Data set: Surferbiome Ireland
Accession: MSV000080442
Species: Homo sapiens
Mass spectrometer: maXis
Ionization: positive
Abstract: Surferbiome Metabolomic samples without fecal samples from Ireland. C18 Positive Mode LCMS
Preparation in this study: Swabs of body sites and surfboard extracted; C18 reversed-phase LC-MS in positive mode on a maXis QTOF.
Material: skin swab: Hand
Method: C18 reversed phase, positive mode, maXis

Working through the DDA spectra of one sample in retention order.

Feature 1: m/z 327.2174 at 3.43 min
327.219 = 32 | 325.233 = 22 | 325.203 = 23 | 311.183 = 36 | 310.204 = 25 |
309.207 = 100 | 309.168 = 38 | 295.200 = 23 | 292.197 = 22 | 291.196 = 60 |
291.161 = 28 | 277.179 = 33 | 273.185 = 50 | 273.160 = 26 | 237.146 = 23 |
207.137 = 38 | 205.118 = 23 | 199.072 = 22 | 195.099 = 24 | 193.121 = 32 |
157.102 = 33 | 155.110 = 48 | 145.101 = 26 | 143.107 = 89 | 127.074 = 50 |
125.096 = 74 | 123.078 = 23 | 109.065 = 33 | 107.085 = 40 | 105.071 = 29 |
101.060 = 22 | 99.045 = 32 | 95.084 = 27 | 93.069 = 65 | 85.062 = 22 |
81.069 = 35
Composition C18H31O5+; not identified further.
Peak assignments: 81.069 = C6H9+; 93.069 = C7H9+; 99.045 = C5H7O2+; 101.060 = C5H9O2+; 105.071 = C8H9+; 107.085 = C8H11+; 109.065 = C7H9O+; 125.096 = C8H13O+; 143.107 = C8H15O2+; 145.101 = C11H13+; 207.137 = C13H19O2+; 273.185 = C18H25O2+; 277.179 = C17H25O3+; 291.196 = C18H27O3+; 309.207 = C18H29O4+; 311.183 = C17H27O5+; 327.219 = precursor

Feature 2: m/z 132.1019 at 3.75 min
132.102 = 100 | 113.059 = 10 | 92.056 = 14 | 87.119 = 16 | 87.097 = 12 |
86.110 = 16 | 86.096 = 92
Ion C6H14NO2+, likely [M+H]+ of C6H13NO2; structure open.
Peak assignments: 86.096 = C5H12N+; 132.102 = precursor
Structure candidates for C6H13NO2 [M+H]+, most likely first: Leucine, CC(C)CC(N)C(=O)O 45%; Isoleucine, CCC(C)C(N)C(=O)O 12%; something else 43%

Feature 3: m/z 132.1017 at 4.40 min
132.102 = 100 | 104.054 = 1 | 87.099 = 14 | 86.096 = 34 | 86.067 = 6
Ion C6H14NO2+, likely [M+H]+ of C6H13NO2; structure open.
Peak assignments: 86.096 = C5H12N+; 132.102 = precursor
Structure candidates for C6H13NO2 [M+H]+, most likely first: Leucine, CC(C)CC(N)C(=O)O 26%; Isoleucine, CCC(C)C(N)C(=O)O 4%; something else 70%

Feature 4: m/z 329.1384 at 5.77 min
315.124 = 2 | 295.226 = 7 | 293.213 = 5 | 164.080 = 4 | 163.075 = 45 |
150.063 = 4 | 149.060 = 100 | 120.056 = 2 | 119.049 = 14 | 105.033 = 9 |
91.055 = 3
Composition C19H21O5+; not identified further.
Peak assignments: 105.033 = C7H5O+; 119.049 = C8H7O+; 149.060 = C9H9O2+; 163.075 = C10H11O2+

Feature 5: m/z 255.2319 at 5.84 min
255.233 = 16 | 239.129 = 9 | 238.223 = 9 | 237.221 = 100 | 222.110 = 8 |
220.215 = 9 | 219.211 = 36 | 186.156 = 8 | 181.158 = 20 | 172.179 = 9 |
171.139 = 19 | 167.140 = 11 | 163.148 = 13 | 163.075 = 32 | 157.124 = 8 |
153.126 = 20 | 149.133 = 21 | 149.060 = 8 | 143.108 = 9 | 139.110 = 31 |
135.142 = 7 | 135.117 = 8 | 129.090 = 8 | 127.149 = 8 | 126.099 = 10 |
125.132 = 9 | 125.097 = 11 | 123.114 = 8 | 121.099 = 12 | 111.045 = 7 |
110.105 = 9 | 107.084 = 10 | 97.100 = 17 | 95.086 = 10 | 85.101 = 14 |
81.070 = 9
Composition C16H31O2+; not identified further.
Peak assignments: 81.070 = C6H9+; 85.101 = C6H13+; 95.086 = C7H11+; 125.097 = C8H13O+; 125.132 = C9H17+; 127.149 = C9H19+; 129.090 = C7H13O2+; 135.117 = C10H15+; 143.108 = C8H15O2+; 153.126 = C10H17O+; 181.158 = C12H21O+; 219.211 = C16H27+; 237.221 = C16H29O+; 255.233 = precursor

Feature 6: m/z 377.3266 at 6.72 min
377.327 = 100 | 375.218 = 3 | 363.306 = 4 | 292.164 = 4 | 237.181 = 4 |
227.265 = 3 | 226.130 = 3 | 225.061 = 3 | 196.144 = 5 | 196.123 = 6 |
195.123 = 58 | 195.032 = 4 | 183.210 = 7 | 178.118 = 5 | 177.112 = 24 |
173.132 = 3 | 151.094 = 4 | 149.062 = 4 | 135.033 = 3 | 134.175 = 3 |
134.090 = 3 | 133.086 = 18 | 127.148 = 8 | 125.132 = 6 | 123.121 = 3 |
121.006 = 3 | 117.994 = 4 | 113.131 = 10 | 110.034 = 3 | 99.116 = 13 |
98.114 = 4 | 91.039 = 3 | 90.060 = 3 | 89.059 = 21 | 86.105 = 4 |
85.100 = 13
Ion C21H45O5+, likely [M+H]+ of C21H44O5; structure open.
Peak assignments: 85.100 = C6H13+; 91.039 = C3H7O3+; 99.116 = C7H15+; 125.132 = C9H17+; 127.148 = C9H19+; 173.132 = C13H17+; 183.210 = C13H27+; 195.123 = C8H19O5+; 377.327 = precursor
Structure candidates for C21H44O5 [M+H]+, most likely first: 2-[2-[2-(2-tridecoxyethoxy)ethoxy]ethoxy]ethanol, CCCCCCCCCCCCCOCCOCCOCCOCCO 43%; 2-[2-[2-[2-(11-methyldodecoxy)ethoxy]ethoxy]ethoxy]ethanol, CC(C)CCCCCCCCCCOCCOCCOCCOCCO 5%; something else 52%

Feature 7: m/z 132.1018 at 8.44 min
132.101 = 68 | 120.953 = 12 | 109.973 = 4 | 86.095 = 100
Ion C6H14NO2+, likely [M+H]+ of C6H13NO2; structure open. Class: Carboxylic acids and derivatives.
Peak assignments: 86.095 = C5H12N+; 132.101 = precursor
Structure candidates for C6H13NO2 [M+H]+, most likely first: Isoleucine, CCC(C)C(N)C(=O)O 26%; Leucine, CC(C)CC(N)C(=O)O 5%; something else 69%
